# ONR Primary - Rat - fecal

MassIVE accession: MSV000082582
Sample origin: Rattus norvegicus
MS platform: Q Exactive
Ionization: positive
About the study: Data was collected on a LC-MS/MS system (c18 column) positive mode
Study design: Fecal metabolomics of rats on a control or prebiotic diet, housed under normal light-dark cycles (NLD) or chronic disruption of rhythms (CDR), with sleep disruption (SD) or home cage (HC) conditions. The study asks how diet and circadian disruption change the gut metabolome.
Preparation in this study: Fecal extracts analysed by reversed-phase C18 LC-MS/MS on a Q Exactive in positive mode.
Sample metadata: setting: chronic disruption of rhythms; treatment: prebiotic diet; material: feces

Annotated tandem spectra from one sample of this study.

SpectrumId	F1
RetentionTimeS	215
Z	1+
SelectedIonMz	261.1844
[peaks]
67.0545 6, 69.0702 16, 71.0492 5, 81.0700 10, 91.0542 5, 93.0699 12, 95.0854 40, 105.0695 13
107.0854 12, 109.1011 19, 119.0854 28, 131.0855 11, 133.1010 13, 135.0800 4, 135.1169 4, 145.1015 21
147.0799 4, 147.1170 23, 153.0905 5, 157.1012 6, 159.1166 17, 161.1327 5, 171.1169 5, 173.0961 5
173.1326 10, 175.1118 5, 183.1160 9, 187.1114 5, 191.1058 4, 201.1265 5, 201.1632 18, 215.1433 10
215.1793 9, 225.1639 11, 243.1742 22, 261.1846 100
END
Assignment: The ion is C17H25O2+.
Fragment ions: 67.0545 C5H7+; 69.0702 C5H9+; 71.0492 C4H7O+; 81.0700 C6H9+; 91.0542 C7H7+; 93.0699 C7H9+; 95.0854 C7H11+; 105.0695 C8H9+; 107.0854 C8H11+; 109.1011 C8H13+; 119.0854 C9H11+; 131.0855 C10H11+; 133.1010 C10H13+; 135.0800 C9H11O+; 135.1169 C10H15+; 145.1015 C11H13+; 147.0799 C10H11O+; 147.1170 C11H15+; 153.0905 C9H13O2+; 157.1012 C12H13+; 159.1166 C12H15+; 161.1327 C12H17+; 171.1169 C13H15+ loss of C4H10O2; 173.0961 C12H13O+ loss of C5H12O; 173.1326 C13H17+ loss of C4H8O2; 175.1118 C12H15O+ loss of C5H10O; 183.1160 C14H15+ loss of C3H10O2; 187.1114 C13H15O+ loss of C4H10O; 191.1058 C12H15O2+ loss of C5H10; 201.1265 C14H17O+ loss of C3H8O; 201.1632 C15H21+ loss of C2H4O2; 215.1433 C15H19O+ loss of C2H6O; 215.1793 C16H23+ loss of CH2O2; 225.1639 C17H21+ loss of 2 H2O; 243.1742 C17H23O+ loss of H2O; 261.1846 precursor

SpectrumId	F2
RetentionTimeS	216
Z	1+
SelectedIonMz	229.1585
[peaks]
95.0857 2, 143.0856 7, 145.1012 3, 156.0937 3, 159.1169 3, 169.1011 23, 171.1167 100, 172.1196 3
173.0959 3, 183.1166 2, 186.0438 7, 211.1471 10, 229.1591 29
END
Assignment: The ion is C16H21O+.
Fragment ions: 143.0856 C11H11+ loss of C5H10O; 169.1011 C13H13+ loss of C3H8O; 171.1167 C13H15+ loss of C3H6O; 229.1591 precursor

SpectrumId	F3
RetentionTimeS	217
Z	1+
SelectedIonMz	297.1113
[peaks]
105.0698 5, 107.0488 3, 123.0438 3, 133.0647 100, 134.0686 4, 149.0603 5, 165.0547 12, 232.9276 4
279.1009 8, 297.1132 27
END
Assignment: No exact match. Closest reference: Enterolactone, O=C1OCC(Cc2cccc(O)c2)C1Cc1cccc(O)c1 ([M+H-H2O]+ 281.1172), shifted by +15.9949 (+O). That gives C18H17O4+. Reads as an extra oxygen (hydroxylated or oxidized form). The scaffold is a hypothesis.
Fragment ions: 105.0698 C8H9+; 107.0488 C7H7O+; 123.0438 C7H7O2+; 133.0647 C9H9O+; 149.0603 C9H9O2+; 165.0547 C9H9O3+; 279.1009 C18H15O3+ loss of H2O; 297.1132 precursor

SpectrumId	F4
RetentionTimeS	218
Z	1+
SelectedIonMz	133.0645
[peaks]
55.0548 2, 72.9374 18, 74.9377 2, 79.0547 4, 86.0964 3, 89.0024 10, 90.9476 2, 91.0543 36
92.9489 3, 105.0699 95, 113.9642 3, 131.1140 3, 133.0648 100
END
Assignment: The ion is C9H9O+.
Fragment ions: 79.0547 C6H7+ loss of C3H2O; 91.0543 C7H7+ loss of C2H2O; 105.0699 C8H9+ loss of CO; 133.0648 precursor

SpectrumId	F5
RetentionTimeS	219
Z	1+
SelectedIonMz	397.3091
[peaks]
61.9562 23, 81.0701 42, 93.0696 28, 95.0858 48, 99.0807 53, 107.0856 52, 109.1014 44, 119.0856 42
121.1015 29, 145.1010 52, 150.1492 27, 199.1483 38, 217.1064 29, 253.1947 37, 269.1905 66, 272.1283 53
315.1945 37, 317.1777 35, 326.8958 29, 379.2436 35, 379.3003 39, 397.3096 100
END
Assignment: The ion is C27H41O2+.
Ranked candidates: Calcitetrol, C=C1C(=CC=C2CCCC3(C)C2CCC3C(C)CCC(O)C(C)(C)O)CC(O)CC1O as [M+H-2H2O]+ (0.13); C=C1CCC(O)CC1=CC=C1CCCC2(C)C(C(C)CC=CC(C)(C)O)=CCC12 as [M+H]+ (0.09); other (0.78)
Fragment ions: 81.0701 C6H9+; 93.0696 C7H9+; 95.0858 C7H11+; 99.0807 C6H11O+; 107.0856 C8H11+; 109.1014 C8H13+; 119.0856 C9H11+; 121.1015 C9H13+; 145.1010 C11H13+; 199.1483 C15H19+; 253.1947 C19H25+; 269.1905 C19H25O+; 379.3003 C27H39O+ loss of H2O; 397.3096 precursor

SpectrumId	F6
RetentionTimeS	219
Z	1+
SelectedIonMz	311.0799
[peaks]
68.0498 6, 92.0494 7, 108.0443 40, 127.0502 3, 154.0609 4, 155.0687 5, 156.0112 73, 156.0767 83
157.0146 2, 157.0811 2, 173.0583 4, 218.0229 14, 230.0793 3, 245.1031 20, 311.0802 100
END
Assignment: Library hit: Sulfadimethoxine; C12H14N4O4S; [M+H]+; COc1cc(NS(=O)(=O)c2ccc(N)cc2)nc(OC)n1. Ambiguous: Sulfadoxine (COc1ncnc(NS(=O)(=O)c2ccc(N)cc2)c1OC) fits too.
Fragment ions: 92.0494 C6H6N+; 108.0443 C6H6NO+; 127.0502 C5H7N2O2+; 154.0609 C6H8N3O2+; 156.0112 C6H6NO2S+; 156.0767 C6H10N3O2+; 218.0229 C6H8N3O4S+ loss of C6H7N; 245.1031 C12H13N4O2+ loss of H2O2S; 311.0802 precursor

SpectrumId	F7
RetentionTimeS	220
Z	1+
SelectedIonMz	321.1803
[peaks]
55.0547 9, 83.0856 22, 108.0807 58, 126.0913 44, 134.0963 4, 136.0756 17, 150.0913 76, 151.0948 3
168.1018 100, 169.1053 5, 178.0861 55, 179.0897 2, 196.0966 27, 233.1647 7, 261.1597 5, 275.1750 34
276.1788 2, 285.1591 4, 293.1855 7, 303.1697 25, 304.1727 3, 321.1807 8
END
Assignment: C17H25N2O4+; most likely C17H24N2O4 as [M+H]+. No structure assigned.
Fragment ions: 55.0547 C4H7+; 83.0856 C6H11+; 108.0807 C7H10N+; 126.0913 C7H12NO+; 134.0963 C9H12N+; 136.0756 C8H10NO+; 150.0913 C9H12NO+; 168.1018 C9H14NO2+; 178.0861 C10H12NO2+; 196.0966 C10H14NO3+; 233.1647 C14H21N2O+ loss of C3H4O3; 261.1597 C15H21N2O2+ loss of C2H4O2; 275.1750 C16H23N2O2+ loss of CH2O2; 293.1855 C16H25N2O3+ loss of CO; 303.1697 C17H23N2O3+ loss of H2O; 321.1807 precursor

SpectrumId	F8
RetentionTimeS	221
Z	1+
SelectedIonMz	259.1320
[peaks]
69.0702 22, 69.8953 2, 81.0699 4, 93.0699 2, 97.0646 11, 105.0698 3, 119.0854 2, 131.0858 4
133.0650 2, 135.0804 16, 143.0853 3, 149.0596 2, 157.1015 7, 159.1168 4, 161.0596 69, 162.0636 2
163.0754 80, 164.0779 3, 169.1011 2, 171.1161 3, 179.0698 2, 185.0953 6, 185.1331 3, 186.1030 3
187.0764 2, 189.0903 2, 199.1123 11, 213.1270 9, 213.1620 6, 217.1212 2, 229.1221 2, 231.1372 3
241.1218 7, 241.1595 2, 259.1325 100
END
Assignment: The ion is C16H19O3+.
Fragment ions: 69.0702 C5H9+; 81.0699 C6H9+; 97.0646 C6H9O+; 105.0698 C8H9+; 131.0858 C10H11+; 135.0804 C9H11O+; 157.1015 C12H13+; 159.1168 C12H15+; 161.0596 C10H9O2+ loss of C6H10O; 163.0754 C10H11O2+ loss of C6H8O; 185.0953 C13H13O+ loss of C3H6O2; 185.1331 C14H17+ loss of C2H2O3; 199.1123 C14H15O+ loss of C2H4O2; 213.1270 C15H17O+ loss of CH2O2; 241.1218 C16H17O2+ loss of H2O; 259.1325 precursor

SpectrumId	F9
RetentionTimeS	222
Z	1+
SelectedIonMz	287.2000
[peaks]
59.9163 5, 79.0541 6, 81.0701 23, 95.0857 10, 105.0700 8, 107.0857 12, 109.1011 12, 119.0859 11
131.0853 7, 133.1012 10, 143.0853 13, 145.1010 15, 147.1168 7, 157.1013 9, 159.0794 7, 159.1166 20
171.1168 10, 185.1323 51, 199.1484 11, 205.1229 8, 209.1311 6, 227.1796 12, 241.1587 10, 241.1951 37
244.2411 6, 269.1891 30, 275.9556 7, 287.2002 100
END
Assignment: The ion is C19H27O2+.
Fragment ions: 79.0541 C6H7+; 81.0701 C6H9+; 95.0857 C7H11+; 105.0700 C8H9+; 107.0857 C8H11+; 109.1011 C8H13+; 119.0859 C9H11+; 131.0853 C10H11+; 133.1012 C10H13+; 143.0853 C11H11+; 145.1010 C11H13+; 147.1168 C11H15+; 157.1013 C12H13+; 159.1166 C12H15+; 171.1168 C13H15+; 185.1323 C14H17+; 199.1484 C15H19+ loss of C4H8O2; 205.1229 C13H17O2+ loss of C6H10; 227.1796 C17H23+ loss of C2H4O2; 241.1587 C17H21O+ loss of C2H6O; 241.1951 C18H25+ loss of CH2O2; 269.1891 C19H25O+ loss of H2O; 287.2002 precursor

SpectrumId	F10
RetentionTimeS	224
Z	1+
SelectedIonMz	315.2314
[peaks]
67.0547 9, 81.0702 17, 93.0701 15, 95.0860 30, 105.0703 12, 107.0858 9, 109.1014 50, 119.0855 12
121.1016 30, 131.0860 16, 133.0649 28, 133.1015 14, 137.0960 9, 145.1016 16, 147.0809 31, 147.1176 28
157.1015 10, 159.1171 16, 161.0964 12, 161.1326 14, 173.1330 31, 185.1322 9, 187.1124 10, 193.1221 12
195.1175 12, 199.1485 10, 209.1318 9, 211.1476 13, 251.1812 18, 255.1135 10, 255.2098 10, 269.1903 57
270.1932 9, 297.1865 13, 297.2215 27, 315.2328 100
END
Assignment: The ion is C21H31O2+.
Fragment ions: 67.0547 C5H7+; 81.0702 C6H9+; 93.0701 C7H9+; 95.0860 C7H11+; 105.0703 C8H9+; 107.0858 C8H11+; 109.1014 C8H13+; 119.0855 C9H11+; 121.1016 C9H13+; 131.0860 C10H11+; 133.0649 C9H9O+; 133.1015 C10H13+; 137.0960 C9H13O+; 145.1016 C11H13+; 147.0809 C10H11O+; 147.1176 C11H15+; 157.1015 C12H13+; 159.1171 C12H15+; 161.0964 C11H13O+; 161.1326 C12H17+; 173.1330 C13H17+; 185.1322 C14H17+; 187.1124 C13H15O+; 193.1221 C12H17O2+; 199.1485 C15H19+; 211.1476 C16H19+; 255.2098 C19H27+ loss of C2H4O2; 269.1903 C19H25O+ loss of C2H6O; 297.2215 C21H29O+ loss of H2O; 315.2328 precursor

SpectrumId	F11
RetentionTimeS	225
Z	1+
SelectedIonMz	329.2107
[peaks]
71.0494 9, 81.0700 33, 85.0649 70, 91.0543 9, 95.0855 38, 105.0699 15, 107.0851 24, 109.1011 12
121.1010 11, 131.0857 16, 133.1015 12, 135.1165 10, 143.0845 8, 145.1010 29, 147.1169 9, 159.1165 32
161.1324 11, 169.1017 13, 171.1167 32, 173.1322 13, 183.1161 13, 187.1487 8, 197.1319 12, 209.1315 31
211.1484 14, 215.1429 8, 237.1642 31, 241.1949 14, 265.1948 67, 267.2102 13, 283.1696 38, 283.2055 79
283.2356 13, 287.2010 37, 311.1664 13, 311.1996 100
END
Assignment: The ion is C21H29O3+.
Ranked candidates for C21H28O3 [M+H]+: CC1OC(=O)C23CCC4C(CCC5CC(=O)CCC54C)C2=CCC13 (in silico) (0.12); other (0.88)
Fragment ions: 71.0494 C4H7O+; 81.0700 C6H9+; 85.0649 C5H9O+; 91.0543 C7H7+; 95.0855 C7H11+; 105.0699 C8H9+; 107.0851 C8H11+; 109.1011 C8H13+; 121.1010 C9H13+; 131.0857 C10H11+; 133.1015 C10H13+; 135.1165 C10H15+; 143.0845 C11H11+; 145.1010 C11H13+; 147.1169 C11H15+; 159.1165 C12H15+; 161.1324 C12H17+; 169.1017 C13H13+; 171.1167 C13H15+; 173.1322 C13H17+; 183.1161 C14H15+; 187.1487 C14H19+; 197.1319 C15H17+; 209.1315 C16H17+; 211.1484 C16H19+; 215.1429 C15H19O+; 237.1642 C18H21+ loss of C3H8O3; 241.1949 C18H25+ loss of C3H4O3; 265.1948 C20H25+ loss of CH2O2 + H2O; 267.2102 C20H27+ loss of CH2O3; 283.1696 C19H23O2+ loss of C2H6O; 283.2055 C20H27O+ loss of CH2O2; 287.2010 C19H27O2+ loss of C2H2O; 311.1996 C21H27O2+ loss of H2O

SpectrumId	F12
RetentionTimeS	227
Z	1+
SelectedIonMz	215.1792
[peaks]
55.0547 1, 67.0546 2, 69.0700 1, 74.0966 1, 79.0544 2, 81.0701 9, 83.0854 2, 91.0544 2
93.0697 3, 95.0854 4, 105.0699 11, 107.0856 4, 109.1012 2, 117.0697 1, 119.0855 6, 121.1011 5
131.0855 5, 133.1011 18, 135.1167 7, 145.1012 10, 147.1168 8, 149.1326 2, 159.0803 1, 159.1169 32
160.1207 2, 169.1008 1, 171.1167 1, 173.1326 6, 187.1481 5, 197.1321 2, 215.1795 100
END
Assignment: The ion is C16H23+.
Fragment ions: 67.0546 C5H7+; 69.0700 C5H9+; 79.0544 C6H7+; 81.0701 C6H9+; 83.0854 C6H11+; 91.0544 C7H7+; 93.0697 C7H9+; 95.0854 C7H11+; 105.0699 C8H9+; 107.0856 C8H11+; 109.1012 C8H13+; 119.0855 C9H11+ loss of C7H12; 121.1011 C9H13+ loss of C7H10; 131.0855 C10H11+ loss of C6H12; 133.1011 C10H13+ loss of C6H10; 135.1167 C10H15+ loss of C6H8; 145.1012 C11H13+ loss of C5H10; 147.1168 C11H15+ loss of C5H8; 149.1326 C11H17+ loss of C5H6; 159.1169 C12H15+ loss of C4H8; 171.1167 C13H15+ loss of C3H8; 173.1326 C13H17+ loss of C3H6; 187.1481 C14H19+ loss of C2H4; 215.1795 precursor
